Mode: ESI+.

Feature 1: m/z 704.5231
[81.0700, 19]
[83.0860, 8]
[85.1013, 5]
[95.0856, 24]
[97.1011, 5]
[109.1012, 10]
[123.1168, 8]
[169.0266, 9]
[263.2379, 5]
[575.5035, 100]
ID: Composition C38H75NO8P+; not identified further. Likely class: Glycerophospholipids. RT = 6.1 min.
Fragment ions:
  575.5035 C37H67O4+
  263.2379 C18H31O+
  169.0266 C4H10O5P+
  123.1168 C9H15+
  109.1012 C8H13+
  97.1011 C7H13+
  95.0856 C7H11+
  85.1013 C6H13+
  83.0860 C6H11+
  81.0700 C6H9+

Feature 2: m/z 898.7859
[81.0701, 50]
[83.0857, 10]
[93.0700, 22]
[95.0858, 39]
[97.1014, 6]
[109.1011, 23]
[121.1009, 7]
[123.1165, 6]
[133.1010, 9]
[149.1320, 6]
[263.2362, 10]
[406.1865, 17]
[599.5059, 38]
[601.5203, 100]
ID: triacylglycerol; TG 54:5; C57H100O6; [M+NH4]+. Sum composition; the individual chains are not resolved. RT = 6.1 min.
Fragment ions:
  601.5203 C39H69O4+
  599.5059 C39H67O4+
  263.2362 C18H31O+
  149.1320 C11H17+
  133.1010 C10H13+
  123.1165 C9H15+
  121.1009 C9H13+
  109.1011 C8H13+
  97.1014 C7H13+
  95.0858 C7H11+
  93.0700 C7H9+
  83.0857 C6H11+
  81.0701 C6H9+

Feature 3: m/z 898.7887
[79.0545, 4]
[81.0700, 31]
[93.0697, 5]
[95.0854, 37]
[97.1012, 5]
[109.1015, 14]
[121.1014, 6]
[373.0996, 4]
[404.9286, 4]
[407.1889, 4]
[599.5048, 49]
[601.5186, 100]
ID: [M+NH4]+ of TG 54:5, C57H100O6 (rule-based lipid annotation). RT = 6.1 min.
Fragment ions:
  601.5186 C39H69O4+
  599.5048 C39H67O4+
  121.1014 C9H13+
  109.1015 C8H13+
  97.1012 C7H13+
  95.0854 C7H11+
  93.0697 C7H9+
  81.0700 C6H9+
  79.0545 C6H7+

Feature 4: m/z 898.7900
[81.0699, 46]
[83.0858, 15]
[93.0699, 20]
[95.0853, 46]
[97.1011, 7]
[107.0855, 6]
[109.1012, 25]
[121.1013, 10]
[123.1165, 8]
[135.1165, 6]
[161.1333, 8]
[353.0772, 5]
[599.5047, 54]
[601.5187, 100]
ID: [M+NH4]+ of TG 54:5, C57H100O6 (rule-based lipid annotation). Sum composition; the individual chains are not resolved. RT = 6.1 min.
Fragment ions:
  601.5187 C39H69O4+
  599.5047 C39H67O4+
  161.1333 C12H17+
  135.1165 C10H15+
  123.1165 C9H15+
  121.1013 C9H13+
  109.1012 C8H13+
  107.0855 C8H11+
  97.1011 C7H13+
  95.0853 C7H11+
  93.0699 C7H9+
  83.0858 C6H11+
  81.0699 C6H9+

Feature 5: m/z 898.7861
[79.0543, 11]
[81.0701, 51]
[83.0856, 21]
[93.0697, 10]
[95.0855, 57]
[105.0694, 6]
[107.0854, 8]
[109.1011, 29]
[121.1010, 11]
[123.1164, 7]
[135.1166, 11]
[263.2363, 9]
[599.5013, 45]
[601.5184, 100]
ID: Lipid: TG 54:5 (C57H100O6, [M+NH4]+). Sum composition; the individual chains are not resolved. RT = 6.2 min.
Fragment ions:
  601.5184 C39H69O4+
  599.5013 C39H67O4+
  263.2363 C18H31O+
  135.1166 C10H15+
  123.1164 C9H15+
  121.1010 C9H13+
  109.1011 C8H13+
  107.0854 C8H11+
  105.0694 C8H9+
  95.0855 C7H11+
  93.0697 C7H9+
  83.0856 C6H11+
  81.0701 C6H9+
  79.0543 C6H7+

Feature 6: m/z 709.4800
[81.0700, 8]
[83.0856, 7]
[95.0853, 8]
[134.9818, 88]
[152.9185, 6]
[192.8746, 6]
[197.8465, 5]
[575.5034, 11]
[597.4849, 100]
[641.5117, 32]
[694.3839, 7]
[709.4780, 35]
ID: C38H71NaO8P+; most likely C38H71O8P as [M+Na]+. No structure assigned. Likely class: Glycerophospholipids. RT = 6.3 min.
Structure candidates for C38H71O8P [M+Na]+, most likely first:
  CCCCCC=CCC=CCCCCCCCC(=O)OC(COC(=O)CCCCCCCCCCCCCCC)COP(=O)(O)OC, p=30%
  CCCCCC=CCC=CCCCCCCCC(=O)OCC(COP(=O)(O)OC)OC(=O)CCCCCCCCCCCCCCC (in silico), p=5%
  CCCCCCC=CCC=CCCCCCCCC(=O)OC(COC(=O)CCCCCCCCCCCCCC)COP(=O)(O)OC, p=4%
  CCCCCC=CCC=CCCCCCCCCCC(=O)OC(COC(=O)CCCCCCCCCCCCC)COP(=O)(O)OC, p=3%
  something else, p=58%
Fragment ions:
  709.4780 C38H71NaO8P+ (precursor)
  134.9818 CH5NaO4P+
  95.0853 C7H11+
  83.0856 C6H11+
  81.0700 C6H9+

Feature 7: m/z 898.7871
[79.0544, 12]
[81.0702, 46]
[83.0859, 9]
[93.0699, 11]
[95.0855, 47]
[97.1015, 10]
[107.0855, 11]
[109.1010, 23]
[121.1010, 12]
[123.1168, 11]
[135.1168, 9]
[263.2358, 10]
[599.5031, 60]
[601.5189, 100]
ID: triacylglycerol; TG 54:5; C57H100O6; [M+NH4]+. RT = 6.3 min.
Fragment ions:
  601.5189 C39H69O4+
  599.5031 C39H67O4+
  263.2358 C18H31O+
  135.1168 C10H15+
  123.1168 C9H15+
  121.1010 C9H13+
  109.1010 C8H13+
  107.0855 C8H11+
  97.1015 C7H13+
  95.0855 C7H11+
  93.0699 C7H9+
  83.0859 C6H11+
  81.0702 C6H9+
  79.0544 C6H7+

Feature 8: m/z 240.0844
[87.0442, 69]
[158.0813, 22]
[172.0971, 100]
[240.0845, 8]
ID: C9H15NNaO5+; most likely C9H15NO5 as [M+Na]+. No structure assigned. Likely class: Carboxylic acids and derivatives. This ion alone may not settle the call. RT = 6.4 min.
Fragment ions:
  240.0845 C9H15NNaO5+ (precursor)
  172.0971 C8H14NO3+ (loss of CHNaO2)
  158.0813 C7H12NO3+ (loss of C2H3NaO2)
  87.0442 C4H7O2+

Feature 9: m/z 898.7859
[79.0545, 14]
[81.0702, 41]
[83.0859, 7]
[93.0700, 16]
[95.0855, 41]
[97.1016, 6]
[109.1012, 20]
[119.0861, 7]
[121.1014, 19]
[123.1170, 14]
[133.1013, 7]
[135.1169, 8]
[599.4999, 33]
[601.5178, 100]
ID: triacylglycerol; TG 54:5; C57H100O6; [M+NH4]+. RT = 6.4 min.
Fragment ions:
  601.5178 C39H69O4+
  599.4999 C39H67O4+
  135.1169 C10H15+
  133.1013 C10H13+
  123.1170 C9H15+
  121.1014 C9H13+
  119.0861 C9H11+
  109.1012 C8H13+
  97.1016 C7H13+
  95.0855 C7H11+
  93.0700 C7H9+
  83.0859 C6H11+
  81.0702 C6H9+
  79.0545 C6H7+

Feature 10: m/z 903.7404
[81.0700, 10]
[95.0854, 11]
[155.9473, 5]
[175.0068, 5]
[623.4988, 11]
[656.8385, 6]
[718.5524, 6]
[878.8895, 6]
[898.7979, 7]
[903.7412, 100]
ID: Best ion formula, uncertain: C57H100NaO6+. RT = 6.5 min.
Fragment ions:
  903.7412 C57H100NaO6+ (precursor)
  718.5524 C45H75NaO5+•
  623.4988 C39H68NaO4+
  95.0854 C7H11+
  81.0700 C6H9+

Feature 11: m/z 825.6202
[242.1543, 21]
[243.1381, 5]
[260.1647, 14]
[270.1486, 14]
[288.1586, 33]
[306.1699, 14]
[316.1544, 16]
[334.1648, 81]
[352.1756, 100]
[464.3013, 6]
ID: Not annotated. RT = 6.5 min

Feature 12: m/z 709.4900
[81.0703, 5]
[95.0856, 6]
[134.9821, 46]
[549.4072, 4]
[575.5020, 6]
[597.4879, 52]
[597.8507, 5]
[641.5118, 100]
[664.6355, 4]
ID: Unassigned. RT = 6.5 min

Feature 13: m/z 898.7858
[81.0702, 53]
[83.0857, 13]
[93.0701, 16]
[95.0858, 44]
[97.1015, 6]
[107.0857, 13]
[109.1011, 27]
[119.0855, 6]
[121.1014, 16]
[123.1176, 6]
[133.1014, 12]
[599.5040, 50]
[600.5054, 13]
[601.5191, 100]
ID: [M+NH4]+ of TG 54:5, C57H100O6 (rule-based lipid annotation). RT = 6.6 min.
Fragment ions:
  601.5191 C39H69O4+
  599.5040 C39H67O4+
  133.1014 C10H13+
  123.1176 C9H15+
  121.1014 C9H13+
  119.0855 C9H11+
  109.1011 C8H13+
  107.0857 C8H11+
  97.1015 C7H13+
  95.0858 C7H11+
  93.0701 C7H9+
  83.0857 C6H11+
  81.0702 C6H9+

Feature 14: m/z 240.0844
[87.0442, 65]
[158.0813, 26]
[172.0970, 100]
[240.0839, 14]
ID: C9H15NNaO5+; most likely C9H15NO5 as [M+Na]+. No structure assigned. Likely class: Carboxylic acids and derivatives. This ion alone may not settle the call. RT = 6.6 min.
Fragment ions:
  240.0839 C9H15NNaO5+ (precursor)
  172.0970 C8H14NO3+ (loss of CHNaO2)
  158.0813 C7H12NO3+ (loss of C2H3NaO2)
  87.0442 C4H7O2+

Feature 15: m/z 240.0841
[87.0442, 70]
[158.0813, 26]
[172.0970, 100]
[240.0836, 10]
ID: C9H15NNaO5+; most likely C9H15NO5 as [M+Na]+. No structure assigned. Likely class: Carboxylic acids and derivatives. This ion alone may not settle the call. RT = 6.7 min.
Fragment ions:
  240.0836 C9H15NNaO5+ (precursor)
  172.0970 C8H14NO3+ (loss of CHNaO2)
  158.0813 C7H12NO3+ (loss of C2H3NaO2)
  87.0442 C4H7O2+

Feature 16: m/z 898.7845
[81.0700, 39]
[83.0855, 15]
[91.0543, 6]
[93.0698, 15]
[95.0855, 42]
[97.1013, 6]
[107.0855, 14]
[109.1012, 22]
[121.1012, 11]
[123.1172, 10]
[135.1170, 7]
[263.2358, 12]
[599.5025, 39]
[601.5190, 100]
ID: Level 3: TG 54:5 | C57H100O6 | [M+NH4]+. RT = 6.8 min.
Fragment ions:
  601.5190 C39H69O4+
  599.5025 C39H67O4+
  263.2358 C18H31O+
  135.1170 C10H15+
  123.1172 C9H15+
  121.1012 C9H13+
  109.1012 C8H13+
  107.0855 C8H11+
  97.1013 C7H13+
  95.0855 C7H11+
  93.0698 C7H9+
  91.0543 C7H7+
  83.0855 C6H11+
  81.0700 C6H9+

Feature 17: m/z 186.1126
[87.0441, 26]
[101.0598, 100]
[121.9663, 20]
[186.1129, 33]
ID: Composition C9H16NO3+; not identified further. RT = 6.8 min.
Fragment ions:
  186.1129 C9H16NO3+ (precursor)
  101.0598 C5H9O2+ (loss of C4H7NO)
  87.0441 C4H7O2+ (loss of C5H9NO)

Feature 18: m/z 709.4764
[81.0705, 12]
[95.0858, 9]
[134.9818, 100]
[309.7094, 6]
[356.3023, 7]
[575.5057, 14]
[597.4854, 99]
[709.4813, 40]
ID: C38H71NaO8P+; most likely C38H71O8P as [M+Na]+. No structure assigned. Likely class: Glycerophospholipids. RT = 6.8 min.
Structure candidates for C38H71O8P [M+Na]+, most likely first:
  CCCCCC=CCC=CCCCCCCCC(=O)OC(COC(=O)CCCCCCCCCCCCCCC)COP(=O)(O)OC, p=30%
  CCCCCC=CCC=CCCCCCCCC(=O)OCC(COP(=O)(O)OC)OC(=O)CCCCCCCCCCCCCCC (in silico), p=5%
  CCCCCCC=CCC=CCCCCCCCC(=O)OC(COC(=O)CCCCCCCCCCCCCC)COP(=O)(O)OC, p=4%
  CCCCCC=CCC=CCCCCCCCCCC(=O)OC(COC(=O)CCCCCCCCCCCCC)COP(=O)(O)OC, p=3%
  something else, p=58%
Fragment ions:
  709.4813 C38H71NaO8P+ (precursor)
  575.5057 C37H67O4+
  134.9818 CH5NaO4P+
  95.0858 C7H11+
  81.0705 C6H9+

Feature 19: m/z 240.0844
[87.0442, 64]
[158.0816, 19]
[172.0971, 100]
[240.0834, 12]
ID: C9H15NNaO5+; most likely C9H15NO5 as [M+Na]+. No structure assigned. Likely class: Carboxylic acids and derivatives. This ion alone may not settle the call. RT = 6.8 min.
Fragment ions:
  240.0834 C9H15NNaO5+ (precursor)
  172.0971 C8H14NO3+ (loss of CHNaO2)
  158.0816 C7H12NO3+ (loss of C2H3NaO2)
  87.0442 C4H7O2+

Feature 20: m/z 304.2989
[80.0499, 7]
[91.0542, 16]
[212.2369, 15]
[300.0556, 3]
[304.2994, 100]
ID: Composition C21H38N+; not identified further. Likely class: Benzene and substituted derivatives. RT = 6.9 min.
Fragment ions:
  304.2994 C21H38N+ (precursor)
  212.2369 C14H30N+ (loss of C7H8)
  91.0542 C7H7+
  80.0499 C5H6N+

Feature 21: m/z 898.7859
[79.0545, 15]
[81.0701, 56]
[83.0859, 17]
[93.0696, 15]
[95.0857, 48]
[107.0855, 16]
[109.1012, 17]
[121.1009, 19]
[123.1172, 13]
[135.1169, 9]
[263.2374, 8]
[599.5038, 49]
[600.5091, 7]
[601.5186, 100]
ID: Level 3: TG 54:5 | C57H100O6 | [M+NH4]+. RT = 6.9 min.
Fragment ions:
  601.5186 C39H69O4+
  599.5038 C39H67O4+
  263.2374 C18H31O+
  135.1169 C10H15+
  123.1172 C9H15+
  121.1009 C9H13+
  109.1012 C8H13+
  107.0855 C8H11+
  95.0857 C7H11+
  93.0696 C7H9+
  83.0859 C6H11+
  81.0701 C6H9+
  79.0545 C6H7+

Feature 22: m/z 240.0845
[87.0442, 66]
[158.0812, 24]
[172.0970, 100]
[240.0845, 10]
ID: C9H15NNaO5+; most likely C9H15NO5 as [M+Na]+. No structure assigned. Likely class: Carboxylic acids and derivatives. This ion alone may not settle the call. RT = 6.9 min.
Fragment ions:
  240.0845 C9H15NNaO5+ (precursor)
  172.0970 C8H14NO3+ (loss of CHNaO2)
  158.0812 C7H12NO3+ (loss of C2H3NaO2)
  87.0442 C4H7O2+

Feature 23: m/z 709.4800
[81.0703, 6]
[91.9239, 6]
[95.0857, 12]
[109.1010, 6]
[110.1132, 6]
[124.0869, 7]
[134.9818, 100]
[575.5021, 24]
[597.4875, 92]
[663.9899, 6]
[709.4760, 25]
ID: C38H71NaO8P+; most likely C38H71O8P as [M+Na]+. No structure assigned. Likely class: Glycerophospholipids. RT = 7.0 min.
Structure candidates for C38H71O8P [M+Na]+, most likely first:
  CCCCCC=CCC=CCCCCCCCC(=O)OC(COC(=O)CCCCCCCCCCCCCCC)COP(=O)(O)OC, p=30%
  CCCCCC=CCC=CCCCCCCCC(=O)OCC(COP(=O)(O)OC)OC(=O)CCCCCCCCCCCCCCC (in silico), p=5%
  CCCCCCC=CCC=CCCCCCCCC(=O)OC(COC(=O)CCCCCCCCCCCCCC)COP(=O)(O)OC, p=4%
  CCCCCC=CCC=CCCCCCCCCCC(=O)OC(COC(=O)CCCCCCCCCCCCC)COP(=O)(O)OC, p=3%
  something else, p=58%
Fragment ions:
  709.4760 C38H71NaO8P+ (precursor)
  134.9818 CH5NaO4P+
  109.1010 C8H13+
  95.0857 C7H11+
  81.0703 C6H9+

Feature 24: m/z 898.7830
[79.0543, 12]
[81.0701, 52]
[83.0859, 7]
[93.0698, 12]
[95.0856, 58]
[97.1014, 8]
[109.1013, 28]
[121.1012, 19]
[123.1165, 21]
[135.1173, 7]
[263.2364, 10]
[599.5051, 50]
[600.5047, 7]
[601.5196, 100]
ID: Level 3: TG 54:5 | C57H100O6 | [M+NH4]+. Only the total of carbons and double bonds is known. RT = 7.0 min.
Fragment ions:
  601.5196 C39H69O4+
  599.5051 C39H67O4+
  263.2364 C18H31O+
  135.1173 C10H15+
  123.1165 C9H15+
  121.1012 C9H13+
  109.1013 C8H13+
  97.1014 C7H13+
  95.0856 C7H11+
  93.0698 C7H9+
  83.0859 C6H11+
  81.0701 C6H9+
  79.0543 C6H7+

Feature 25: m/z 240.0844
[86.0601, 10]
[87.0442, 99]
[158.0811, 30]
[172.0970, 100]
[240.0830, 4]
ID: C9H15NNaO5+; most likely C9H15NO5 as [M+Na]+. No structure assigned. Likely class: Carboxylic acids and derivatives. This ion alone may not settle the call. RT = 7.0 min.
Fragment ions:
  240.0830 C9H15NNaO5+ (precursor)
  172.0970 C8H14NO3+ (loss of CHNaO2)
  158.0811 C7H12NO3+ (loss of C2H3NaO2)
  87.0442 C4H7O2+
  86.0601 C4H8NO+

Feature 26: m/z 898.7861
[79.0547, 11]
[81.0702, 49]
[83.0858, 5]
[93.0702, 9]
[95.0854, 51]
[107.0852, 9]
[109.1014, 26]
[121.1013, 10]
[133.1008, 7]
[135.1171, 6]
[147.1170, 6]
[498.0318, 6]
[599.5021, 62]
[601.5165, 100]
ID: [M+NH4]+ of TG 54:5, C57H100O6 (rule-based lipid annotation). RT = 7.1 min.
Fragment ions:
  601.5165 C39H69O4+
  599.5021 C39H67O4+
  147.1170 C11H15+
  135.1171 C10H15+
  133.1008 C10H13+
  121.1013 C9H13+
  109.1014 C8H13+
  107.0852 C8H11+
  95.0854 C7H11+
  93.0702 C7H9+
  83.0858 C6H11+
  81.0702 C6H9+
  79.0547 C6H7+

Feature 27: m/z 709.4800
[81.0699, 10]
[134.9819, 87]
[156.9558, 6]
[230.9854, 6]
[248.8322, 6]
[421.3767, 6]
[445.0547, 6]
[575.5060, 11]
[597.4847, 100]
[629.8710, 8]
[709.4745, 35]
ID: C38H71NaO8P+; most likely C38H71O8P as [M+Na]+. No structure assigned. Likely class: Glycerophospholipids. RT = 7.1 min.
Structure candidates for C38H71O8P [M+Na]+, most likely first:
  CCCCCC=CCC=CCCCCCCCC(=O)OC(COC(=O)CCCCCCCCCCCCCCC)COP(=O)(O)OC, p=30%
  CCCCCC=CCC=CCCCCCCCC(=O)OCC(COP(=O)(O)OC)OC(=O)CCCCCCCCCCCCCCC (in silico), p=5%
  CCCCCCC=CCC=CCCCCCCCC(=O)OC(COC(=O)CCCCCCCCCCCCCC)COP(=O)(O)OC, p=4%
  CCCCCC=CCC=CCCCCCCCCCC(=O)OC(COC(=O)CCCCCCCCCCCCC)COP(=O)(O)OC, p=3%
  something else, p=58%
Fragment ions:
  709.4745 C38H71NaO8P+ (precursor)
  575.5060 C37H67O4+
  134.9819 CH5NaO4P+
  81.0699 C6H9+

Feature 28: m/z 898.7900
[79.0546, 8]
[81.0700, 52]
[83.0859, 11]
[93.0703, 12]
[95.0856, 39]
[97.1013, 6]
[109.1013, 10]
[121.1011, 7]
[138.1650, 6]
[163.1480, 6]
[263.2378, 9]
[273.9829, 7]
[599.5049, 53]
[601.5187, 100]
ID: triacylglycerol; TG 54:5; C57H100O6; [M+NH4]+. RT = 7.2 min.
Fragment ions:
  601.5187 C39H69O4+
  599.5049 C39H67O4+
  263.2378 C18H31O+
  163.1480 C12H19+
  121.1011 C9H13+
  109.1013 C8H13+
  97.1013 C7H13+
  95.0856 C7H11+
  93.0703 C7H9+
  83.0859 C6H11+
  81.0700 C6H9+
  79.0546 C6H7+

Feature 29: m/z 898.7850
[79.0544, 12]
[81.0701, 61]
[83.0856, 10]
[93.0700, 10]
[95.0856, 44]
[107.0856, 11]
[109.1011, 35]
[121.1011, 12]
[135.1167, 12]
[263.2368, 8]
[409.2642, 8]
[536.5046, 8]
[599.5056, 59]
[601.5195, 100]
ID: triacylglycerol; TG 54:5; C57H100O6; [M+NH4]+. Only the total of carbons and double bonds is known. RT = 7.2 min.
Fragment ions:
  601.5195 C39H69O4+
  599.5056 C39H67O4+
  536.5046 C34H66NO3+
  263.2368 C18H31O+
  135.1167 C10H15+
  121.1011 C9H13+
  109.1011 C8H13+
  107.0856 C8H11+
  95.0856 C7H11+
  93.0700 C7H9+
  83.0856 C6H11+
  81.0701 C6H9+
  79.0544 C6H7+

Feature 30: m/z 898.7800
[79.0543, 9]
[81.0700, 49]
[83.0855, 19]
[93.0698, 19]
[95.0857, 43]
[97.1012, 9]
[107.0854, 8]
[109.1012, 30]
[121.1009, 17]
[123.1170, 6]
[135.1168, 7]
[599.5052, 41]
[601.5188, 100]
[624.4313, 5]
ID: C57H104NO6+; most likely C57H100O6 as [M+NH4]+. No structure assigned. Likely class: Glycerolipids. RT = 7.2 min.
Fragment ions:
  601.5188 C39H69O4+
  599.5052 C39H67O4+
  135.1168 C10H15+
  123.1170 C9H15+
  121.1009 C9H13+
  109.1012 C8H13+
  107.0854 C8H11+
  97.1012 C7H13+
  95.0857 C7H11+
  93.0698 C7H9+
  83.0855 C6H11+
  81.0700 C6H9+
  79.0543 C6H7+

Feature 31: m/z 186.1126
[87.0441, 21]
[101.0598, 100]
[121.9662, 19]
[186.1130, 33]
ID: Composition C9H16NO3+; not identified further. RT = 7.2 min.
Fragment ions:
  186.1130 C9H16NO3+ (precursor)
  101.0598 C5H9O2+ (loss of C4H7NO)
  87.0441 C4H7O2+ (loss of C5H9NO)

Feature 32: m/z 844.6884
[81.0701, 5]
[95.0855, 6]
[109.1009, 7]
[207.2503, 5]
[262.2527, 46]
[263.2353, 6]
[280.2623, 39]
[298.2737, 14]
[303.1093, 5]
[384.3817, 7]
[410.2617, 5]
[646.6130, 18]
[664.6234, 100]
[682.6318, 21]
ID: C48H94NO10+; most likely C48H93NO10 as [M+H]+. No structure assigned. RT = 7.2 min.
Fragment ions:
  682.6318 C42H84NO5+
  664.6234 C42H82NO4+
  646.6130 C42H80NO3+
  384.3817 C24H50NO2+
  303.1093 C13H19O8+
  298.2737 C18H36NO2+
  280.2623 C18H34NO+
  263.2353 C18H31O+
  262.2527 C18H32N+
  109.1009 C8H13+
  95.0855 C7H11+
  81.0701 C6H9+

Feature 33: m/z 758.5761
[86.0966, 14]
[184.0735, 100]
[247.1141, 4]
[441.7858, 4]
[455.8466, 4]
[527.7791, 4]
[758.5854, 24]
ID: Not annotated. RT = 7.3 min

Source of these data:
MS platform: Q-Exactive
Run type: blank
Dataset: Corn Time Laps II
Repository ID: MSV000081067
